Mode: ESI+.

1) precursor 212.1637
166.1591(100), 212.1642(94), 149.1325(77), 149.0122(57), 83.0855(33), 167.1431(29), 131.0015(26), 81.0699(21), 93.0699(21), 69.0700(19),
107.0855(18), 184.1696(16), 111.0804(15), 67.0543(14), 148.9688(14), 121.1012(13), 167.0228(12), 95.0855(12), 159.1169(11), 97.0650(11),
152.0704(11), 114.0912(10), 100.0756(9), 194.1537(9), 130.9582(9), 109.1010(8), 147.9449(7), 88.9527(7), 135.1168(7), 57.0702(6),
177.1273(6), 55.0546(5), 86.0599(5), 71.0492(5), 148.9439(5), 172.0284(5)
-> The ion is C12H22NO2+. (p = 1.00). It comes off at 4.5 min.
Annotated peaks: 55.0546 C4H7+; 57.0702 C4H9+; 67.0543 C5H7+; 69.0700 C5H9+; 71.0492 C4H7O+; 81.0699 C6H9+; 83.0855 C6H11+; 86.0599 C4H8NO+; 93.0699 C7H9+; 95.0855 C7H11+; 97.0650 C6H9O+; 100.0756 C5H10NO+; 107.0855 C8H11+; 109.1010 C8H13+; 111.0804 C7H11O+; 114.0912 C6H12NO+; 121.1012 C9H13+; 135.1168 C10H15+; 149.1325 C11H17+; 159.1169 C12H15+; 166.1591 C11H20N+; 167.1431 C11H19O+; 177.1273 C12H17O+; 184.1696 C11H22NO+; 194.1537 C12H20NO+; 212.1642 C12H22NO2+ precursor
Candidates, with the chance of each: azacyclotridecane-2,13-dione, O=C1CCCCCCCCCCC(=O)N1 as [M+H]+, p=16%; 12-amino-12-oxododecanoic acid, NC(=O)CCCCCCCCCCC(=O)O as [M+H-H2O]+ (in silico), p=9%; not listed, p=75%

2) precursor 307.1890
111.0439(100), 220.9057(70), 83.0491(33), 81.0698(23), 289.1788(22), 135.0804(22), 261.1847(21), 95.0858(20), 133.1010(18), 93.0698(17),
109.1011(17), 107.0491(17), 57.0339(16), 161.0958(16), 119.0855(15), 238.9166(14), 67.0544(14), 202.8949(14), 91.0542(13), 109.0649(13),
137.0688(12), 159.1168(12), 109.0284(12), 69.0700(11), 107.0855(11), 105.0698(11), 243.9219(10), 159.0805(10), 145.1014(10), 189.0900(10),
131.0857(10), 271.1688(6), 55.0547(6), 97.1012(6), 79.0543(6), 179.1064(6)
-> The ion is C18H27O4+. (p = 0.99). It comes off at 6.0 min.
Annotated peaks: 55.0547 C4H7+; 57.0339 C3H5O+; 67.0544 C5H7+; 69.0700 C5H9+; 79.0543 C6H7+; 81.0698 C6H9+; 83.0491 C5H7O+; 91.0542 C7H7+; 93.0698 C7H9+; 95.0858 C7H11+; 97.1012 C7H13+; 105.0698 C8H9+; 107.0491 C7H7O+; 107.0855 C8H11+; 109.0284 C6H5O2+; 109.0649 C7H9O+; 109.1011 C8H13+; 111.0439 C6H7O2+; 119.0855 C9H11+; 131.0857 C10H11+; 133.1010 C10H13+; 135.0804 C9H11O+; 145.1014 C11H13+; 159.0805 C11H11O+; 159.1168 C12H15+; 161.0958 C11H13O+; 179.1064 C11H15O2+; 189.0900 C12H13O2+; 261.1847 C17H25O2+; 271.1688 C18H23O2+; 289.1788 C18H25O3+

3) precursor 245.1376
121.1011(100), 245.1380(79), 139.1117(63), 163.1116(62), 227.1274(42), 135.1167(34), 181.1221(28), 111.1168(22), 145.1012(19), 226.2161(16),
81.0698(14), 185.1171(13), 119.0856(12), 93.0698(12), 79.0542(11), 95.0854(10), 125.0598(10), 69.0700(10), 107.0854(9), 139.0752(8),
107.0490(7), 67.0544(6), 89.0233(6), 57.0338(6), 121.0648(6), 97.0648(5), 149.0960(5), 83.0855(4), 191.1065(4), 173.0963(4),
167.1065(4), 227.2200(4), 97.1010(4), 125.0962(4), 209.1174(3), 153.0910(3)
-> Likely formula C12H20O5 ([M+H]+, ion C12H21O5+). (p = 0.93). It comes off at 4.0 min.
Annotated peaks: 57.0338 C3H5O+; 67.0544 C5H7+; 69.0700 C5H9+; 79.0542 C6H7+; 81.0698 C6H9+; 83.0855 C6H11+; 89.0233 C3H5O3+; 93.0698 C7H9+; 95.0854 C7H11+; 97.0648 C6H9O+; 107.0490 C7H7O+; 107.0854 C8H11+; 111.1168 C8H15+; 119.0856 C9H11+; 121.0648 C8H9O+; 121.1011 C9H13+; 125.0598 C7H9O2+; 135.1167 C10H15+; 139.0752 C8H11O2+; 139.1117 C9H15O+; 145.1012 C11H13+; 149.0960 C10H13O+; 163.1116 C11H15O+; 167.1065 C10H15O2+; 173.0963 C12H13O+; 181.1221 C11H17O2+; 185.1171 C10H17O3+; 191.1065 C12H15O2+; 227.1274 C12H19O4+; 245.1380 C12H21O5+ precursor
Candidates for C12H20O5 [M+H]+, with the chance of each: Pandangolide 1a, CC1CCCCCC(O)C(=O)C(O)CC(=O)O1, p=9%; 6-[5-(carboxymethyl)oxolan-2-yl]hexanoic acid, O=C(O)CCCCCC1CCC(CC(=O)O)O1, p=5%; O=C(O)CCCCCCCC1OC(=O)CC1O, p=3%; not listed, p=83%

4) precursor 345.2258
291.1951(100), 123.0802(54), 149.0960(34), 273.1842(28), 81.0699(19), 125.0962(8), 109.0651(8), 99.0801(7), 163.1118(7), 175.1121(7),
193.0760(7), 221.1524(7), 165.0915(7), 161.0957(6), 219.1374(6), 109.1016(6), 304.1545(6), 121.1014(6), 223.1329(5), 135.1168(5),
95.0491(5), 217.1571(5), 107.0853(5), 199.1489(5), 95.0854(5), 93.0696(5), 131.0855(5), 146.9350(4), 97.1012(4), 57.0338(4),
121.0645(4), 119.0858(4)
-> Likely formula C18H32O6 ([M+H]+, ion C18H33O6+). (p = 0.94). It comes off at 4.5 min.
Annotated peaks: 81.0699 C6H9+; 93.0696 C7H9+; 95.0491 C6H7O+; 95.0854 C7H11+; 97.1012 C7H13+; 99.0801 C6H11O+; 107.0853 C8H11+; 109.0651 C7H9O+; 109.1016 C8H13+; 121.1014 C9H13+; 123.0802 C8H11O+; 125.0962 C8H13O+; 131.0855 C10H11+; 135.1168 C10H15+; 149.0960 C10H13O+; 161.0957 C11H13O+; 163.1118 C11H15O+; 165.0915 C10H13O2+; 175.1121 C12H15O+; 199.1489 C15H19+; 273.1842 C18H25O2+; 291.1951 C18H27O3+
Candidates for C18H32O6 [M+H]+, with the chance of each: delta14-9-PhytoF, CCC(O)C=CC(O)C1CC(O)C(CCCCCCCC(=O)O)O1, p=8%; FA 18:2+4O, CCC(O)C1CC(O)C(C=CC(O)CCCCCCCC(=O)O)O1, p=5%; delta14-10-PhytoF, CCC(O)C=CC1OC(C(O)CCCCCCCC(=O)O)CC1O, p=4%; not listed, p=83%

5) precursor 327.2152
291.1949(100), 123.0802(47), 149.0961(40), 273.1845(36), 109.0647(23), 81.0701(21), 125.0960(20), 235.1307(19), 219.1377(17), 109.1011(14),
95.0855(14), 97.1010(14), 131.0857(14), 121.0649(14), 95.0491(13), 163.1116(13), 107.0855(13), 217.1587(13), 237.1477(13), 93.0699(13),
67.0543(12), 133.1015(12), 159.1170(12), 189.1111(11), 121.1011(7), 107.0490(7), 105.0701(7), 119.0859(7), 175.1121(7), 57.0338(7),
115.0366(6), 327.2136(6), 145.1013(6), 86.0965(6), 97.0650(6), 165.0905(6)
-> Likely formula C18H30O5 ([M+H]+, ion C18H31O5+). (p = 0.85). It comes off at 4.3 min.
Annotated peaks: 57.0338 C3H5O+; 67.0543 C5H7+; 81.0701 C6H9+; 93.0699 C7H9+; 95.0491 C6H7O+; 95.0855 C7H11+; 97.0650 C6H9O+; 97.1010 C7H13+; 105.0701 C8H9+; 107.0490 C7H7O+; 107.0855 C8H11+; 109.0647 C7H9O+; 109.1011 C8H13+; 119.0859 C9H11+; 121.0649 C8H9O+; 121.1011 C9H13+; 123.0802 C8H11O+; 125.0960 C8H13O+; 131.0857 C10H11+; 133.1015 C10H13+; 145.1013 C11H13+; 149.0961 C10H13O+; 159.1170 C12H15+; 163.1116 C11H15O+; 165.0905 C10H13O2+; 175.1121 C12H15O+; 217.1587 C15H21O+; 237.1477 C14H21O3+; 273.1845 C18H25O2+; 291.1949 C18H27O3+; 327.2136 C18H31O5+ precursor

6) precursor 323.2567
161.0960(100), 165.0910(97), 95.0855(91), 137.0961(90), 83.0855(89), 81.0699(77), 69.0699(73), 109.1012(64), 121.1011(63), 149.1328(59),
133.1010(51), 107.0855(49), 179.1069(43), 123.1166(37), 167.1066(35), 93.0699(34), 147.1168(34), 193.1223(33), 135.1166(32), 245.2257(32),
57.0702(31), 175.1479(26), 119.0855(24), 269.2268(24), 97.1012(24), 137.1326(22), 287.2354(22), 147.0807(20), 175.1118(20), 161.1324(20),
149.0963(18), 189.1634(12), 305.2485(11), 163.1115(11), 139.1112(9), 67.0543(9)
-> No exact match. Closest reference: FA 20:4 ([M+H]+ 305.2475), shifted by +18.0106 (+H2O). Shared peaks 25, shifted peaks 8. Ion formula C20H35O3+. Probably water added: a hydrated form, or a less dehydrated ion of the same compound; the site is not known. Treat the relationship as a lead only. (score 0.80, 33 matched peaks). It comes off at 5.5 min.
Annotated peaks: 57.0702 C4H9+; 67.0543 C5H7+; 69.0699 C5H9+; 81.0699 C6H9+; 83.0855 C6H11+; 93.0699 C7H9+; 95.0855 C7H11+; 97.1012 C7H13+; 107.0855 C8H11+; 109.1012 C8H13+; 119.0855 C9H11+; 121.1011 C9H13+; 123.1166 C9H15+; 133.1010 C10H13+; 135.1166 C10H15+; 137.0961 C9H13O+; 139.1112 C9H15O+; 147.0807 C10H11O+; 147.1168 C11H15+; 149.0963 C10H13O+; 149.1328 C11H17+; 161.0960 C11H13O+; 161.1324 C12H17+; 163.1115 C11H15O+; 165.0910 C10H13O2+; 167.1066 C10H15O2+; 175.1118 C12H15O+; 175.1479 C13H19+; 179.1069 C11H15O2+; 193.1223 C12H17O2+; 245.2257 C18H29+; 305.2485 C20H33O2+

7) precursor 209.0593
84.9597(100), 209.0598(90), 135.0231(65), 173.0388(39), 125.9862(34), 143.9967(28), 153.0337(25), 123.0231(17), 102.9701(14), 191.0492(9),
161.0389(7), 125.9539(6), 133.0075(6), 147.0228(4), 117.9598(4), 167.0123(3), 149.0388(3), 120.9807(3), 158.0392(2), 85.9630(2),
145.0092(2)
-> Unassigned. It comes off at 5.1 min.

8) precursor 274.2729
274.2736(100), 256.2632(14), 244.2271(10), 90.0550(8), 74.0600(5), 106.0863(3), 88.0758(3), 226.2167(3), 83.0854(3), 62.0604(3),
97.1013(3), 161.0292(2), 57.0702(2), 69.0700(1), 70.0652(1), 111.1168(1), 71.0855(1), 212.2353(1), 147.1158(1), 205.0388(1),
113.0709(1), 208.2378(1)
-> Likely formula C16H35NO2 ([M+H]+, ion C16H36NO2+). Likely class: Organonitrogen compounds. (p = 0.80). It comes off at 5.2 min.
Annotated peaks: 57.0702 C4H9+; 62.0604 C2H8NO+; 69.0700 C5H9+; 70.0652 C4H8N+; 71.0855 C5H11+; 74.0600 C3H8NO+; 83.0854 C6H11+; 88.0758 C4H10NO+; 90.0550 C3H8NO2+; 97.1013 C7H13+; 106.0863 C4H12NO2+; 111.1168 C8H15+; 226.2167 C14H28NO+; 244.2271 C14H30NO2+; 256.2632 C16H34NO+; 274.2736 C16H36NO2+ precursor
Candidates, with the chance of each: Lauryldiethanolamine, CCCCCCCCCCCCN(CCO)CCO as [M+H]+, p=30%; Palmitic acid, CCCCCCCCCCCCCCCC(=O)O as [M+NH4]+, p=8%; not listed, p=62%

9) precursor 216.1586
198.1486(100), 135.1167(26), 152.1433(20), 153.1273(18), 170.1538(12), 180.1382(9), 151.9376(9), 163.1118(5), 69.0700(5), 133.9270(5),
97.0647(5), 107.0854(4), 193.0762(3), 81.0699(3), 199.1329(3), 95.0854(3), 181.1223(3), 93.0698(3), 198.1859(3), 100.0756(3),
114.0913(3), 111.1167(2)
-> Likely formula C11H21NO3 ([M+H]+, ion C11H22NO3+). (p = 0.99). It comes off at 4.1 min.
Annotated peaks: 69.0700 C5H9+; 97.0647 C6H9O+; 135.1167 C10H15+; 152.1433 C10H18N+; 153.1273 C10H17O+; 163.1118 C11H15O+; 170.1538 C10H20NO+; 180.1382 C11H18NO+; 198.1486 C11H20NO2+
Candidates for C11H21NO3 [M+H]+, with the chance of each: 11-amino-11-oxoundecanoic acid, NC(=O)CCCCCCCCCC(=O)O (in silico), p=19%; 11-amino-2-oxoundecanoic acid, NCCCCCCCCCC(=O)C(=O)O, p=3%; not listed, p=78%

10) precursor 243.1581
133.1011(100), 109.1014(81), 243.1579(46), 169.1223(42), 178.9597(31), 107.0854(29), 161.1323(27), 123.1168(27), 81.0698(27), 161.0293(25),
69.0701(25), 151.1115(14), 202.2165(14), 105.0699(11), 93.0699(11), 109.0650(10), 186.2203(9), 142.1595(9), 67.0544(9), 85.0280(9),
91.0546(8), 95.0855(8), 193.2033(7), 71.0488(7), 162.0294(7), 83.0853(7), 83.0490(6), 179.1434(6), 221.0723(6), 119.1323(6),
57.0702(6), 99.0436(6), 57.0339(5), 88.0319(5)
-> The ion is C13H23O4+. (p = 0.99). It comes off at 5.1 min.
Annotated peaks: 57.0339 C3H5O+; 57.0702 C4H9+; 67.0544 C5H7+; 69.0701 C5H9+; 71.0488 C4H7O+; 81.0698 C6H9+; 83.0490 C5H7O+; 83.0853 C6H11+; 85.0280 C4H5O2+; 91.0546 C7H7+; 93.0699 C7H9+; 95.0855 C7H11+; 99.0436 C5H7O2+; 105.0699 C8H9+; 107.0854 C8H11+; 109.0650 C7H9O+; 109.1014 C8H13+; 123.1168 C9H15+; 133.1011 C10H13+; 151.1115 C10H15O+; 161.1323 C12H17+; 169.1223 C10H17O2+; 179.1434 C12H19O+; 243.1579 C13H23O4+ precursor

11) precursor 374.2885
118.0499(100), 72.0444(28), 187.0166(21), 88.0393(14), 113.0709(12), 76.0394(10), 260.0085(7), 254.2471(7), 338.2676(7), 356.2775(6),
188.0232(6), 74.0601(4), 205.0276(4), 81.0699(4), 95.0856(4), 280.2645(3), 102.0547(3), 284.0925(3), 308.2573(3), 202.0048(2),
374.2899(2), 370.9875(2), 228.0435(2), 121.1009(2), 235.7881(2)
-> Likely formula C20H39NO5 ([M+H]+, ion C20H40NO5+). (p = 0.98). It comes off at 6.0 min.
Annotated peaks: 72.0444 C3H6NO+; 74.0601 C3H8NO+; 76.0394 C2H6NO2+; 88.0393 C3H6NO2+; 118.0499 C4H8NO3+; 254.2471 C16H32NO+; 338.2676 C20H36NO3+; 374.2899 C20H40NO5+ precursor

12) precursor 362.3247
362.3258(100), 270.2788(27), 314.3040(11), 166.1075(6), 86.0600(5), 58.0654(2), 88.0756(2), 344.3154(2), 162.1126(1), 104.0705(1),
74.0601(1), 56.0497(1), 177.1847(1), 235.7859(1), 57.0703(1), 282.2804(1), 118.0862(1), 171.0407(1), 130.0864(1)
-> The ion is C20H44NO4+. Likely class: Organonitrogen compounds. (p = 0.97). It comes off at 5.9 min.
Annotated peaks: 58.0654 C3H8N+; 74.0601 C3H8NO+; 86.0600 C4H8NO+; 88.0756 C4H10NO+; 104.0705 C4H10NO2+; 162.1126 C7H16NO3+; 166.1075 C6H16NO4+; 270.2788 C17H36NO+; 344.3154 C20H42NO3+; 362.3258 C20H44NO4+ precursor
Candidates for C20H43NO4 [M+H]+, with the chance of each: 3-[2,3-dihydroxypropyl(tetradecyl)amino]propane-1,2-diol, CCCCCCCCCCCCCCN(CC(O)CO)CC(O)CO, p=23%; not listed, p=77%

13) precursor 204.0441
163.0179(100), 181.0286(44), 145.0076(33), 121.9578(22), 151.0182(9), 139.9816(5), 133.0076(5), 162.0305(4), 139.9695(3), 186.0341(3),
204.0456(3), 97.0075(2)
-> No confident match or formula. It comes off at 4.2 min.

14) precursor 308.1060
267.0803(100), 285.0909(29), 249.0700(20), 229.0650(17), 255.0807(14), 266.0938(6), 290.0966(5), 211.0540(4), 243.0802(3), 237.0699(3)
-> Precursor ion composition C22H14NO+; no structure assigned. It comes off at 4.6 min.
Annotated peaks: 229.0650 C17H9O+; 255.0807 C19H11O+; 267.0803 C20H11O+; 290.0966 C22H12N+

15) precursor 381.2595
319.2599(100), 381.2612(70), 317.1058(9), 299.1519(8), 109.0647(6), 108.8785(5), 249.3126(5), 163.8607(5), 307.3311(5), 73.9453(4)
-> Likely formula C20H38O5 ([M+Na]+, ion C20H38NaO5+). (p = 0.93). It comes off at 5.5 min.
Annotated peaks: 109.0647 C7H9O+; 319.2599 C19H36NaO2+; 381.2612 C20H38NaO5+ precursor

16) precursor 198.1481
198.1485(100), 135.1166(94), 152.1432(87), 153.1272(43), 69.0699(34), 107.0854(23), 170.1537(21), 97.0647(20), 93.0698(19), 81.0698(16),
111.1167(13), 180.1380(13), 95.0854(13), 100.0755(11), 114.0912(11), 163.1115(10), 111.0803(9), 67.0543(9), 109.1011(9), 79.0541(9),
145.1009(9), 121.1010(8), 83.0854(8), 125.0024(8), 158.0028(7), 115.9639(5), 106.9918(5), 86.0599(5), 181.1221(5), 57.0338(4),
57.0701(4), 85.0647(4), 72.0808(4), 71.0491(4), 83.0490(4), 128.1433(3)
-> The ion is C11H20NO2+. (p = 1.00). It comes off at 4.1 min.
Annotated peaks: 57.0338 C3H5O+; 57.0701 C4H9+; 67.0543 C5H7+; 69.0699 C5H9+; 71.0491 C4H7O+; 72.0808 C4H10N+; 79.0541 C6H7+; 81.0698 C6H9+; 83.0854 C6H11+; 85.0647 C5H9O+; 86.0599 C4H8NO+; 93.0698 C7H9+; 95.0854 C7H11+; 97.0647 C6H9O+; 100.0755 C5H10NO+; 107.0854 C8H11+; 109.1011 C8H13+; 111.0803 C7H11O+; 111.1167 C8H15+; 114.0912 C6H12NO+; 121.1010 C9H13+; 135.1166 C10H15+; 145.1009 C11H13+; 152.1432 C10H18N+; 153.1272 C10H17O+; 163.1115 C11H15O+; 170.1537 C10H20NO+; 180.1380 C11H18NO+; 181.1221 C11H17O2+; 198.1485 C11H20NO2+ precursor

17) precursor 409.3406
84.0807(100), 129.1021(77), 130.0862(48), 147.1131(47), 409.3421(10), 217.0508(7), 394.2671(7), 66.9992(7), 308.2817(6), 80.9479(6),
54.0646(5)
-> Likely formula C24H44N2O3 ([M+H]+, ion C24H45N2O3+). Likely class: Carboxylic acids and derivatives. (p = 0.98). It comes off at 6.1 min.
Annotated peaks: 84.0807 C5H10N+; 129.1021 C6H13N2O+; 130.0862 C6H12NO2+; 147.1131 C6H15N2O2+; 409.3421 C24H45N2O3+ precursor

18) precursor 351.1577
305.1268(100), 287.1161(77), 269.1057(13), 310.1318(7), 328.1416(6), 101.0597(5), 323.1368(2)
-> Not annotated. It comes off at 5.1 min.

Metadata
Source: Loxodonta africana
Mass spectrometer: Q Exactive
Preparation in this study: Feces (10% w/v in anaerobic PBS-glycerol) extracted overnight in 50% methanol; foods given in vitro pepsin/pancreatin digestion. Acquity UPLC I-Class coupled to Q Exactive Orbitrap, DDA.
Method: LC-MS/MS, Q Exactive, DDA
Material: feces
Extract: 50% methanol
Title: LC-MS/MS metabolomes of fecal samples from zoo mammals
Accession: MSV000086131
